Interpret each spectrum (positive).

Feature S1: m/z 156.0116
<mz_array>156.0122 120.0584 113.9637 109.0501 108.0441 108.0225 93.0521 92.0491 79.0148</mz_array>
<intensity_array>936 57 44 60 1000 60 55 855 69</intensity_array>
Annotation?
Composition C6H6NO2S+; not identified further. Estimated probability 0.99. Retention time: 2.8 min.
Peak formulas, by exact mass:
m/z 92.0491 C6H6N+ (loss of O2S)
m/z 108.0441 C6H6NO+ (loss of OS)
m/z 113.9637 C3NO2S+ (loss of C3H6)
m/z 156.0122 C6H6NO2S+ (precursor)

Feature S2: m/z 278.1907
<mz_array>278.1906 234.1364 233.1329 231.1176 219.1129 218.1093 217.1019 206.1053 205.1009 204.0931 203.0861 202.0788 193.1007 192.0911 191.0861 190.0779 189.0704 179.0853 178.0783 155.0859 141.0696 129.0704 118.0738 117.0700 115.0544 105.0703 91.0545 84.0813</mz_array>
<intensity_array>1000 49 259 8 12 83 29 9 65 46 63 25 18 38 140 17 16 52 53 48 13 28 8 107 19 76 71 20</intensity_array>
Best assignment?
Composition C20H24N+; not identified further. Class: Dibenzocycloheptenes. Estimated probability 1.00. Retention time: 4.2 min.
Peak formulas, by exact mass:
m/z 84.0813 C5H10N+
m/z 91.0545 C7H7+
m/z 105.0703 C8H9+
m/z 115.0544 C9H7+
m/z 117.0700 C9H9+
m/z 129.0704 C10H9+
m/z 141.0696 C11H9+
m/z 155.0859 C12H11+
m/z 178.0783 C14H10+•
m/z 179.0853 C14H11+ (loss of C6H13N)
m/z 191.0861 C15H11+ (loss of C5H13N)
m/z 193.1007 C15H13+ (loss of C5H11N)
m/z 204.0931 C16H12+•
m/z 205.1009 C16H13+ (loss of C4H11N)
m/z 218.1093 C17H14+•
m/z 233.1329 C18H17+ (loss of C2H7N)
m/z 278.1906 C20H24N+ (precursor)

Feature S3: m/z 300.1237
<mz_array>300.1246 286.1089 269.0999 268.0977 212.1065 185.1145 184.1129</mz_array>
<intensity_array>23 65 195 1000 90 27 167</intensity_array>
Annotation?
Ion C17H18NO4+, likely [M+H]+ of C17H17NO4; structure open. Estimated probability 1.00. Retention time: 4.6 min.
Peak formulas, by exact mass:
m/z 184.1129 C13H14N+
m/z 212.1065 C14H14NO+ (loss of C3H4O3)
m/z 268.0977 C16H14NO3+ (loss of CH4O)
m/z 300.1246 C17H18NO4+ (precursor)
Chance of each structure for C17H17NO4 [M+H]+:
COC(=O)c1cc2cc3c4c(c2oc1=O)CCCN4CCC3 (in silico) 20%
something else 80%

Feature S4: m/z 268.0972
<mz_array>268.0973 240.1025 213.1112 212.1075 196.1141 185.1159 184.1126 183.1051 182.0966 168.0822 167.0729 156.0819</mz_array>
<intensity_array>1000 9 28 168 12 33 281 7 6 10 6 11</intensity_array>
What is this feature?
Composition C16H14NO3+; not identified further. May be an in-source fragment. Estimated probability 0.99. Retention time: 5.0 min.
Peak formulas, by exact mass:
m/z 184.1126 C13H14N+ (loss of C3O3)
m/z 212.1075 C14H14NO+ (loss of C2O2)
m/z 268.0973 C16H14NO3+ (precursor)

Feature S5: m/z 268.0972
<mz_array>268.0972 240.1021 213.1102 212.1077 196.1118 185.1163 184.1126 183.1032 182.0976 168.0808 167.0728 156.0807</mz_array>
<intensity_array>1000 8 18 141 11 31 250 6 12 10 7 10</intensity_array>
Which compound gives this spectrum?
Composition C16H14NO3+; not identified further. Class: Coumarins and derivatives. May be an in-source fragment. Estimated probability 0.99. Retention time: 5.0 min.
Peak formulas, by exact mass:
m/z 156.0807 C11H10N+
m/z 184.1126 C13H14N+ (loss of C3O3)
m/z 196.1118 C14H14N+ (loss of C2O3)
m/z 212.1077 C14H14NO+ (loss of C2O2)
m/z 268.0972 C16H14NO3+ (precursor)

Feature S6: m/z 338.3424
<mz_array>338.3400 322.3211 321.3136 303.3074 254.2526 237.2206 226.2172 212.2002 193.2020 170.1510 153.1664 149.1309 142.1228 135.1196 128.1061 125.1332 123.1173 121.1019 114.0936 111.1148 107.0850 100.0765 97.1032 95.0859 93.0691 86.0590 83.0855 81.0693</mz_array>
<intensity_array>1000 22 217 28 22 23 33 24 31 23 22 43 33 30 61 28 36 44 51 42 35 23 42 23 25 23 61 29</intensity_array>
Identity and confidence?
Ion C22H44NO+, likely [M+H]+ of C22H43NO; structure open. Class: Fatty Acyls. Estimated probability 0.93. Retention time: 8.4 min.
Peak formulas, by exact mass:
m/z 81.0693 C6H9+
m/z 83.0855 C6H11+
m/z 86.0590 C4H8NO+
m/z 93.0691 C7H9+
m/z 95.0859 C7H11+
m/z 100.0765 C5H10NO+
m/z 107.0850 C8H11+
m/z 121.1019 C9H13+
m/z 123.1173 C9H15+
m/z 125.1332 C9H17+
m/z 128.1061 C7H14NO+
m/z 142.1228 C8H16NO+
m/z 212.2002 C13H26NO+
m/z 226.2172 C14H28NO+
m/z 237.2206 C16H29O+
m/z 321.3136 C22H41O+ (loss of NH3)
m/z 338.3400 C22H44NO+ (precursor)

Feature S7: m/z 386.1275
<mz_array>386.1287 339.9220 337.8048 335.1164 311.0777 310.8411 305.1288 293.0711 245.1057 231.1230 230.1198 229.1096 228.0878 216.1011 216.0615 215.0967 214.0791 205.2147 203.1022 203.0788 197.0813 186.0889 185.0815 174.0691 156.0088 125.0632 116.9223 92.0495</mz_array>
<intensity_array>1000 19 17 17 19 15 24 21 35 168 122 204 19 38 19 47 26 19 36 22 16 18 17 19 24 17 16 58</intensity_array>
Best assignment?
Ion C18H20N5O3S+, likely [M+H]+ of C18H19N5O3S; structure open. Estimated probability 0.96. Retention time: 4.8 min.
Peak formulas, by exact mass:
m/z 92.0495 C6H6N+
m/z 156.0088 C4H4N4OS+•
m/z 174.0691 C6H12N3OS+
m/z 185.0815 C10H9N4+
m/z 197.0813 C11H9N4+
m/z 203.0788 C9H9N5O+•
m/z 216.1011 C13H14NO2+
m/z 228.0878 C11H10N5O+
m/z 229.1096 C14H15NO2+•
m/z 231.1230 C12H15N4O+
m/z 293.0711 C12H13N4O3S+ (loss of C6H7N)
m/z 386.1287 C18H20N5O3S+ (precursor)
Chance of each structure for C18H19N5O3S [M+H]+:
Nc1ccc(S(=O)(=O)Nc2nc3ccccc3nc2N2CCOCC2)cc1 24%
something else 76%

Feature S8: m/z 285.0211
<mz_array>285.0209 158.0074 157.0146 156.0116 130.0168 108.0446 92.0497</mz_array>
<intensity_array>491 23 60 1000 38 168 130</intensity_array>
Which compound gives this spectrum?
[M+H]+ of C10H9ClN4O2S: Sulfachloropyridazine, Nc1ccc(S(=O)(=O)Nc2ccc(Cl)nn2)cc1. Class: Benzene and substituted derivatives. Estimated probability 0.91. Retention time: 2.8 min.
Peak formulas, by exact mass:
m/z 92.0497 C6H6N+
m/z 108.0446 C6H6NO+
m/z 156.0116 C6H6NO2S+
m/z 285.0209 C10H10ClN4O2S+ (precursor)
Chance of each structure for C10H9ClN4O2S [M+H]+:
Sulfachloropyridazine, Nc1ccc(S(=O)(=O)Nc2ccc(Cl)nn2)cc1 91%
Sulfaclozine, Nc1ccc(S(=O)(=O)Nc2cncc(Cl)n2)cc1 4%
something else 5%

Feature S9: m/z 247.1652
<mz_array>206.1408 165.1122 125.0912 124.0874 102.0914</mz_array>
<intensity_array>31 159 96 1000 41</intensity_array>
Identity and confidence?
Composition C12H19N6+; not identified further. Estimated probability 0.92. Retention time: 9.4 min.
Peak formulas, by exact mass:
m/z 124.0874 C6H10N3+
m/z 165.1122 C8H13N4+ (loss of C4H6N2)

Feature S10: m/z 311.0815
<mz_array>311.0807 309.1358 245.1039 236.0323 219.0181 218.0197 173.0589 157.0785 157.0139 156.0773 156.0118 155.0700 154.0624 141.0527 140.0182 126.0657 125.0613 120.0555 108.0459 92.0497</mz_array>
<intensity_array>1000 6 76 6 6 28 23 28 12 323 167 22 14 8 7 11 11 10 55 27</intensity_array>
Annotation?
Composition C12H15N4O4S+; not identified further. Class: Benzene and substituted derivatives. Estimated probability 1.00. Retention time: 3.4 min.
Peak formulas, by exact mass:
m/z 92.0497 C6H6N+
m/z 155.0700 C8H11O3+
m/z 156.0118 C6H6NO2S+
m/z 156.0773 C6H10N3O2+
m/z 245.1039 C12H13N4O2+ (loss of H2O2S)
m/z 311.0807 C12H15N4O4S+ (precursor)

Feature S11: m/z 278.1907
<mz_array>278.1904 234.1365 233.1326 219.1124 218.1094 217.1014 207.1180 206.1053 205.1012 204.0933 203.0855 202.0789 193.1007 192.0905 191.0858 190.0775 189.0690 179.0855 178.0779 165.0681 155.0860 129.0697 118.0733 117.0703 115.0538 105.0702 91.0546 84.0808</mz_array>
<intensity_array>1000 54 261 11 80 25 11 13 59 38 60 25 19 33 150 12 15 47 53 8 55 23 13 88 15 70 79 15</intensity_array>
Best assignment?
Composition C20H24N+; not identified further. Class: Dibenzocycloheptenes. Estimated probability 1.00. Retention time: 4.1 min.
Peak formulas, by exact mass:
m/z 84.0808 C5H10N+
m/z 91.0546 C7H7+
m/z 105.0702 C8H9+
m/z 115.0538 C9H7+
m/z 117.0703 C9H9+
m/z 129.0697 C10H9+
m/z 155.0860 C12H11+
m/z 178.0779 C14H10+•
m/z 179.0855 C14H11+ (loss of C6H13N)
m/z 191.0858 C15H11+ (loss of C5H13N)
m/z 193.1007 C15H13+ (loss of C5H11N)
m/z 204.0933 C16H12+•
m/z 205.1012 C16H13+ (loss of C4H11N)
m/z 218.1094 C17H14+•
m/z 233.1326 C18H17+ (loss of C2H7N)
m/z 278.1904 C20H24N+ (precursor)

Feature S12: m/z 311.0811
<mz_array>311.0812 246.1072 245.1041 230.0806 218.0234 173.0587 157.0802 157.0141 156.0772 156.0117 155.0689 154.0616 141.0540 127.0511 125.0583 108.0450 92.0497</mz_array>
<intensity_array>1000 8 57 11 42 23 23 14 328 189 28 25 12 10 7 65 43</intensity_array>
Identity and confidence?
Neutral formula C12H14N4O4S ([M+H]+); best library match Sulfadimethoxine, SMILES n1c(NS(=O)(=O)c2ccc(N)cc2)cc(OC)nc1OC. The spectrum does not separate it from Sulfadoxine (COc1ncnc(NS(=O)(=O)c2ccc(N)cc2)c1OC). Retention time: 3.4 min.
Peak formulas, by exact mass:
m/z 92.0497 C6H6N+
m/z 108.0450 C6H6NO+
m/z 154.0616 C6H8N3O2+
m/z 156.0117 C6H6NO2S+
m/z 156.0772 C6H10N3O2+
m/z 218.0234 C6H8N3O4S+ (loss of C6H7N)
m/z 245.1041 C12H13N4O2+ (loss of H2O2S)
m/z 311.0812 C12H15N4O4S+ (precursor)

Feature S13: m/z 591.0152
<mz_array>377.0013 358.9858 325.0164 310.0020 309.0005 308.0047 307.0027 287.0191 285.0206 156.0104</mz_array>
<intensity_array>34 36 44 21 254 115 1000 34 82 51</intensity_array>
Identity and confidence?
Composition C20H18Cl2N8NaO4S2+; not identified further. Class: Benzene and substituted derivatives. Estimated probability 0.97. Retention time: 2.8 min.

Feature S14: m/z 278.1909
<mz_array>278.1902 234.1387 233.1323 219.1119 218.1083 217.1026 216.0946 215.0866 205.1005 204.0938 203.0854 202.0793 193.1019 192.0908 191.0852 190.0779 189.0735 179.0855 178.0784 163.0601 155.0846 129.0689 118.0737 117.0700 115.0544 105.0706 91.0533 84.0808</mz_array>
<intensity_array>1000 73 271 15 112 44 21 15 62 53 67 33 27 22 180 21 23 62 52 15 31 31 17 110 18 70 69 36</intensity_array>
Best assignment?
Neutral formula C20H23N ([M+H]+); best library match Amitriptyline, SMILES CN(C)CCC=C1c2ccccc2CCc2ccccc21. Class: Benzenoids / Dibenzocycloheptenes. Retention time: 4.1 min.
Peak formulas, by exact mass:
m/z 84.0808 C5H10N+
m/z 91.0533 C7H7+ benzyl/tropylium
m/z 105.0706 C8H9+
m/z 115.0544 C9H7+
m/z 117.0700 C9H9+
m/z 129.0689 C10H9+
m/z 155.0846 C12H11+
m/z 178.0784 C14H10+•
m/z 179.0855 C14H11+ (loss of C6H13N)
m/z 191.0852 C15H11+ (loss of C5H13N)
m/z 193.1019 C15H13+ (loss of C5H11N)
m/z 204.0938 C16H12+•
m/z 205.1005 C16H13+ (loss of C4H11N)
m/z 218.1083 C17H14+•
m/z 233.1323 C18H17+ (loss of C2H7N)
m/z 278.1902 C20H24N+ (precursor)

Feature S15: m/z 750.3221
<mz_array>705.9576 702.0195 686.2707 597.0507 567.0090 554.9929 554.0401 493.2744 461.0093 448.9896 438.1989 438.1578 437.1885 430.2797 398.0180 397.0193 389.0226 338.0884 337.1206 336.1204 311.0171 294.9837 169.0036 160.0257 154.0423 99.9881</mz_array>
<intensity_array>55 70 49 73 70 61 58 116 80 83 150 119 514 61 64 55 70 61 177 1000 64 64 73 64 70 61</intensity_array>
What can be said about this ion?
Formula only (level 4): C38H42F3N7O6, [M+H]+. Retention time: 5.2 min.
Peak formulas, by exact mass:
m/z 154.0423 C3H6F2N3O2+
m/z 686.2707 C36H35F3N7O4+ (loss of C2H8O2)

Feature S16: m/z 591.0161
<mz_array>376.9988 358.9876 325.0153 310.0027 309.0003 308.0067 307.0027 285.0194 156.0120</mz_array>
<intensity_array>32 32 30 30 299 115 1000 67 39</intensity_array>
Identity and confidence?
Composition C20H18Cl2N8NaO4S2+; not identified further. Class: Benzene and substituted derivatives. Estimated probability 0.97. Retention time: 2.8 min.

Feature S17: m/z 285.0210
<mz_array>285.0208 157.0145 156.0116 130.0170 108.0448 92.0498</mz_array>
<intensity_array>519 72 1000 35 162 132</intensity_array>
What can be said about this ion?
[M+H]+ of C10H9ClN4O2S: Sulfachloropyridazine, Nc1ccc(S(=O)(=O)Nc2ccc(Cl)nn2)cc1. Class: Benzene and substituted derivatives. Estimated probability 0.91. Retention time: 2.8 min.
Peak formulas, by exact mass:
m/z 92.0498 C6H6N+
m/z 108.0448 C6H6NO+
m/z 156.0116 C6H6NO2S+
m/z 285.0208 C10H10ClN4O2S+ (precursor)
Chance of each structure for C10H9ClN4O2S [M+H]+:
Sulfachloropyridazine, Nc1ccc(S(=O)(=O)Nc2ccc(Cl)nn2)cc1 91%
Sulfaclozine, Nc1ccc(S(=O)(=O)Nc2cncc(Cl)n2)cc1 4%
something else 5%

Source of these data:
Species named by the depositors: Homo sapiens
Acquired on: maXis
Study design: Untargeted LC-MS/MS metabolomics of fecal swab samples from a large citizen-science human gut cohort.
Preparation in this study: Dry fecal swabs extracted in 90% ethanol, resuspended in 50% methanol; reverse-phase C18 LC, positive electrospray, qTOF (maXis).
Data set: AmericanGut3K dataset
